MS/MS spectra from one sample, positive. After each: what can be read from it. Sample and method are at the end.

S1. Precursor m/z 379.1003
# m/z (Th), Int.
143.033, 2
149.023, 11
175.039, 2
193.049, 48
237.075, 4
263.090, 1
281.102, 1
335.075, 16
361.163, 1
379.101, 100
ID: Best ion formula, uncertain: C18H19O9+. Confidence 0.76. RT 9.4 min.
Assigned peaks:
  m/z 143.033 C6H7O4+
  m/z 149.023 C8H5O3+
  m/z 175.039 C10H7O3+
  m/z 193.049 C10H9O4+
  m/z 237.075 C12H13O5+
  m/z 335.075 C16H15O8+ (loss of C2H4O)
  m/z 379.101 C18H19O9+ (precursor)

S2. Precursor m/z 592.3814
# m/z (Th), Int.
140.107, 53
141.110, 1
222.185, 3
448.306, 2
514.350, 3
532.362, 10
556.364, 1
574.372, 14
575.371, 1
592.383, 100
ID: Composition C33H54NO8+; not identified further. Confidence 0.91. RT 9.3 min.
Assigned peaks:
  m/z 140.107 C8H14NO+
  m/z 222.185 C14H24NO+
  m/z 514.350 C31H48NO5+ (loss of C2H6O3)
  m/z 532.362 C31H50NO6+ (loss of C2H4O2)
  m/z 574.372 C33H52NO7+ (loss of H2O)
  m/z 592.383 C33H54NO8+ (precursor)

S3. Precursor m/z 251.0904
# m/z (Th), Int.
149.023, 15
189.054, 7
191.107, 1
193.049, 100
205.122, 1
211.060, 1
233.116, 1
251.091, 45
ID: Composition C13H15O5+; not identified further. Confidence 0.99. RT 9.0 min.
Assigned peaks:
  m/z 149.023 C8H5O3+
  m/z 189.054 C11H9O3+ (loss of C2H6O2)
  m/z 193.049 C10H9O4+ (loss of C3H6O)
  m/z 251.091 C13H15O5+ (precursor)

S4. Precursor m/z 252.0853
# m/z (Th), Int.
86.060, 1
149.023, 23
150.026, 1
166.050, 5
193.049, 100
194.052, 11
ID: Best ion formula, uncertain: C12H14NO5+. Confidence 0.58. RT 9.1 min.
Assigned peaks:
  m/z 149.023 C8H5O3+
  m/z 166.050 C8H8NO3+ (loss of C4H6O2)
  m/z 193.049 C10H9O4+ (loss of C2H5NO)

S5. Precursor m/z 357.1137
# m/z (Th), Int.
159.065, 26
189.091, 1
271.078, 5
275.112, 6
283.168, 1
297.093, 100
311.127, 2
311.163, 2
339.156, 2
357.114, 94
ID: C14H22NaO9+; most likely C14H22O9 as [M+Na]+. No structure assigned. Confidence 0.98. RT 8.8 min.
Assigned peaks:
  m/z 159.065 C7H11O4+
  m/z 271.078 C10H16NaO7+ (loss of C4H6O2)
  m/z 275.112 C12H19O7+ (loss of C2H3NaO2)
  m/z 297.093 C12H18NaO7+ (loss of C2H4O2)
  m/z 357.114 C14H22NaO9+ (precursor)
Possible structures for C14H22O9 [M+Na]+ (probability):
  [2-acetyloxy-3-(2,3-diacetyloxypropoxy)propyl] acetate, CC(=O)OCC(COCC(COC(C)=O)OC(C)=O)OC(C)=O (0.43)
  CC(=O)OCC(COC(C)=O)OCC(COC(C)=O)OC(C)=O (0.13)
  CC(=O)OCC(COC(C)=O)OC(COC(C)=O)COC(C)=O (0.09)
  other (0.35)

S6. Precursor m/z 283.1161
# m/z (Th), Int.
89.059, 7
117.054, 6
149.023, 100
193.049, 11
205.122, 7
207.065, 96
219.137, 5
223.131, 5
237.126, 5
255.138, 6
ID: C14H19O6+; most likely C14H18O6 as [M+H]+. No structure assigned. Confidence 0.95. RT 8.6 min.
Assigned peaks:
  m/z 89.059 C4H9O2+
  m/z 117.054 C5H9O3+
  m/z 149.023 C8H5O3+
  m/z 193.049 C10H9O4+ (loss of C4H10O2)
  m/z 205.122 C13H17O2+ (loss of CH2O4)
  m/z 207.065 C11H11O4+ (loss of C3H8O2)
Possible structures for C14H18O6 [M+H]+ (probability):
  Bis(2-methoxyethyl) phthalate, COCCOC(=O)c1ccccc1C(=O)OCCOC (0.29)
  bis(2-hydroxypropyl) benzene-1,2-dicarboxylate, CC(O)COC(=O)c1ccccc1C(=O)OCC(C)O (0.20)
  bis(3-hydroxypropyl) benzene-1,2-dicarboxylate, O=C(OCCCO)c1ccccc1C(=O)OCCCO (0.10)
  other (0.41)

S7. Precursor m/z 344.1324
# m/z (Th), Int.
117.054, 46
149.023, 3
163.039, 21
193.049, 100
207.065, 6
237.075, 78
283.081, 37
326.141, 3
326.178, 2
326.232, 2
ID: C15H22NO8+; most likely C15H18O8 as [M+NH4]+. No structure assigned. Confidence 0.98. RT 8.8 min.
Assigned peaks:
  m/z 117.054 C5H9O3+
  m/z 163.039 C9H7O3+
  m/z 193.049 C10H9O4+
  m/z 207.065 C11H11O4+
  m/z 237.075 C12H13O5+
  m/z 283.081 C13H15O7+ (loss of C2H7NO)

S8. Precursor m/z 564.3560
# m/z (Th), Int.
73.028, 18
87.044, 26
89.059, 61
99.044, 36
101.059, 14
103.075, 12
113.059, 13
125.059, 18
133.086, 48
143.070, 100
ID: C24H54NO13+; most likely C24H50O13 as [M+NH4]+. No structure assigned. Confidence 0.94. RT 9.0 min.
Assigned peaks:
  m/z 73.028 C3H5O2+
  m/z 87.044 C4H7O2+
  m/z 89.059 C4H9O2+
  m/z 99.044 C5H7O2+
  m/z 101.059 C5H9O2+
  m/z 103.075 C5H11O2+
  m/z 113.059 C6H9O2+
  m/z 125.059 C7H9O2+
  m/z 133.086 C6H13O3+
  m/z 143.070 C7H11O3+
Possible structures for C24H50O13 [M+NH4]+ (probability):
  dodecaethylene glycol, OCCOCCOCCOCCOCCOCCOCCOCCOCCOCCOCCOCCO (0.20)
  other (0.80)

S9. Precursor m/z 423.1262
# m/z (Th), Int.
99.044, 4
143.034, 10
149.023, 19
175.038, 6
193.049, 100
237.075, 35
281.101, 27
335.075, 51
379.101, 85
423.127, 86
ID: Best ion formula, uncertain: C20H23O10+. Confidence 0.76. RT 9.4 min.
Assigned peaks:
  m/z 99.044 C5H7O2+
  m/z 143.034 C6H7O4+
  m/z 149.023 C8H5O3+
  m/z 175.038 C10H7O3+
  m/z 193.049 C10H9O4+
  m/z 237.075 C12H13O5+
  m/z 281.101 C14H17O6+
  m/z 335.075 C16H15O8+ (loss of C4H8O2)
  m/z 379.101 C18H19O9+ (loss of C2H4O)
  m/z 423.127 C20H23O10+ (precursor)

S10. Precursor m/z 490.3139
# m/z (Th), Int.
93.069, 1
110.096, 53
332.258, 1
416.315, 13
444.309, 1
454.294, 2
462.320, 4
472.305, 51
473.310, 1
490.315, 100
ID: Composition C28H44NO6+; not identified further. Confidence 1.00. RT 9.2 min.
Assigned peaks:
  m/z 110.096 C7H12N+
  m/z 416.315 C26H42NO3+ (loss of C2H2O3)
  m/z 462.320 C27H44NO5+ (loss of CO)
  m/z 472.305 C28H42NO5+ (loss of H2O)
  m/z 490.315 C28H44NO6+ (precursor)
Possible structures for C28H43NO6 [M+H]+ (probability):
  Borrelidin, CC1CC(C)CC(C)C(O)C(C#N)=CC=CCC(C2CCCC2C(=O)O)OC(=O)CC(O)C(C)C1 (0.14)
  other (0.86)

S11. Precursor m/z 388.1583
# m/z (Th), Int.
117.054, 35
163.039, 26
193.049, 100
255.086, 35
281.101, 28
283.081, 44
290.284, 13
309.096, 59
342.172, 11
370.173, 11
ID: C17H26NO9+; most likely C17H22O9 as [M+NH4]+. No structure assigned. Likely class: Benzene and substituted derivatives. Confidence 0.96. RT 9.3 min.
Assigned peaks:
  m/z 117.054 C5H9O3+
  m/z 163.039 C9H7O3+
  m/z 193.049 C10H9O4+
  m/z 255.086 C12H15O6+
  m/z 281.101 C14H17O6+
  m/z 283.081 C13H15O7+
  m/z 309.096 C15H17O7+ (loss of C2H9NO2)

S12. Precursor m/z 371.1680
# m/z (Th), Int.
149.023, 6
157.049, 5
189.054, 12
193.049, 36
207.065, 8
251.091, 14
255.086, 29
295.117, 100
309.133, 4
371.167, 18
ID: C18H27O8+; most likely C18H26O8 as [M+H]+. No structure assigned. Confidence 0.95. RT 9.1 min.
Assigned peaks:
  m/z 149.023 C8H5O3+
  m/z 157.049 C7H9O4+
  m/z 189.054 C11H9O3+
  m/z 193.049 C10H9O4+
  m/z 207.065 C11H11O4+
  m/z 251.091 C13H15O5+
  m/z 255.086 C12H15O6+
  m/z 295.117 C15H19O6+ (loss of C3H8O2)
  m/z 371.167 C18H27O8+ (precursor)

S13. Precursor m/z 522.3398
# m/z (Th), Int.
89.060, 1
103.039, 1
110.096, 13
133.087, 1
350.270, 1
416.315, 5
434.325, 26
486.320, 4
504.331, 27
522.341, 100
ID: Best ion formula, uncertain: C29H48NO7+. Confidence 0.70. RT 9.3 min.
Assigned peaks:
  m/z 110.096 C7H12N+
  m/z 416.315 C26H42NO3+
  m/z 434.325 C26H44NO4+ (loss of C3H4O3)
  m/z 486.320 C29H44NO5+ (loss of 2 H2O)
  m/z 504.331 C29H46NO6+ (loss of H2O)
  m/z 522.341 C29H48NO7+ (precursor)

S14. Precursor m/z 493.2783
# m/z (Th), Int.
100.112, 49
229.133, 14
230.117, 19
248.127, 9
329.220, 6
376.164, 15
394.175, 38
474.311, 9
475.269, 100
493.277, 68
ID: C28H37N4O4+; most likely C28H36N4O4 as [M+H]+. No structure assigned. Confidence 0.93. RT 9.2 min.
Assigned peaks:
  m/z 100.112 C6H14N+
  m/z 229.133 C14H17N2O+
  m/z 230.117 C14H16NO2+
  m/z 248.127 C14H18NO3+
  m/z 329.220 C20H29N2O2+
  m/z 376.164 C22H22N3O3+
  m/z 394.175 C22H24N3O4+ (loss of C6H13N)
  m/z 475.269 C28H35N4O3+ (loss of H2O)
  m/z 493.277 C28H37N4O4+ (precursor)
Possible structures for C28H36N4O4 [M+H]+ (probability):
  O=C1NCCCCCCNC(=O)c2cccc(c2)C(=O)NCCCCCCNC(=O)c2cccc1c2 (0.15)
  O=C1NCCCCCCNC(=O)c2ccc(cc2)C(=O)NCCCCCCNC(=O)c2ccc1cc2 (0.06)
  other (0.79)

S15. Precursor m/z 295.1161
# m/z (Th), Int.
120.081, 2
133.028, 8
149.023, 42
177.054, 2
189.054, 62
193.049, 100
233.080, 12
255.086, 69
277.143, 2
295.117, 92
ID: Composition C15H19O6+; not identified further. Confidence 0.99. RT 9.2 min.
Assigned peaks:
  m/z 133.028 C8H5O2+
  m/z 149.023 C8H5O3+
  m/z 189.054 C11H9O3+
  m/z 193.049 C10H9O4+
  m/z 233.080 C13H13O4+ (loss of C2H6O2)
  m/z 255.086 C12H15O6+ (loss of C3H4)
  m/z 295.117 C15H19O6+ (precursor)

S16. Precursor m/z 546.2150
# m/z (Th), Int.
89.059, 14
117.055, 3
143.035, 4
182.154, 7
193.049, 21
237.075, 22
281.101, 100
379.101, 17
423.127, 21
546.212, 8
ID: C24H36NO13+; most likely C24H32O13 as [M+NH4]+. No structure assigned. Confidence 0.93. RT 9.5 min.
Assigned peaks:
  m/z 89.059 C4H9O2+
  m/z 182.154 C11H20NO+
  m/z 193.049 C10H9O4+
  m/z 237.075 C12H13O5+
  m/z 281.101 C14H17O6+
  m/z 546.212 C24H36NO13+ (precursor)

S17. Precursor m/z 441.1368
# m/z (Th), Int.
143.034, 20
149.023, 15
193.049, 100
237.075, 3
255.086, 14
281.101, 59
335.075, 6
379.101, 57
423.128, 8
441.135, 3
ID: Composition C20H25O11+; not identified further. Confidence 0.97. RT 9.3 min.
Assigned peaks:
  m/z 143.034 C6H7O4+
  m/z 149.023 C8H5O3+
  m/z 193.049 C10H9O4+
  m/z 255.086 C12H15O6+
  m/z 281.101 C14H17O6+
  m/z 335.075 C16H15O8+
  m/z 379.101 C18H19O9+ (loss of C2H6O2)
  m/z 423.128 C20H23O10+ (loss of H2O)
  m/z 441.135 C20H25O11+ (precursor)

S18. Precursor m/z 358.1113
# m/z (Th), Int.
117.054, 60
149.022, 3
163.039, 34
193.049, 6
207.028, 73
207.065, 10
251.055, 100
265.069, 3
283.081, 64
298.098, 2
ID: Composition C15H20NO9+; not identified further. Likely class: Benzene and substituted derivatives. Confidence 0.96. RT 9.3 min.
Assigned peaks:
  m/z 117.054 C5H9O3+
  m/z 163.039 C9H7O3+
  m/z 193.049 C10H9O4+
  m/z 207.028 C10H7O5+
  m/z 207.065 C11H11O4+
  m/z 251.055 C12H11O6+
  m/z 283.081 C13H15O7+ (loss of C2H5NO2)

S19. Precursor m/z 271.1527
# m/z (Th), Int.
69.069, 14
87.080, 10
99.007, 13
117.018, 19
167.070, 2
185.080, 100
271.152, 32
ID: Best ion formula, uncertain: C14H23O5+. Confidence 0.57. RT 9.1 min.
Assigned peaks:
  m/z 69.069 C5H9+
  m/z 87.080 C5H11O+
  m/z 99.007 C4H3O3+
  m/z 117.018 C4H5O4+
  m/z 185.080 C9H13O4+ (loss of C5H10O)
  m/z 271.152 C14H23O5+ (precursor)

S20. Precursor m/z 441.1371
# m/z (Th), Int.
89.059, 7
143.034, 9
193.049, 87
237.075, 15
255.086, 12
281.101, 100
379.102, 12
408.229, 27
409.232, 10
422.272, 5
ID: Composition C20H25O11+; not identified further. Confidence 0.97. RT 8.9 min.
Assigned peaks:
  m/z 89.059 C4H9O2+
  m/z 143.034 C6H7O4+
  m/z 193.049 C10H9O4+
  m/z 237.075 C12H13O5+
  m/z 255.086 C12H15O6+
  m/z 281.101 C14H17O6+
  m/z 379.102 C18H19O9+ (loss of C2H6O2)

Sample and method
Source given for the study: environmental samples
Instrument: LTQ Orbitrap Elite
Run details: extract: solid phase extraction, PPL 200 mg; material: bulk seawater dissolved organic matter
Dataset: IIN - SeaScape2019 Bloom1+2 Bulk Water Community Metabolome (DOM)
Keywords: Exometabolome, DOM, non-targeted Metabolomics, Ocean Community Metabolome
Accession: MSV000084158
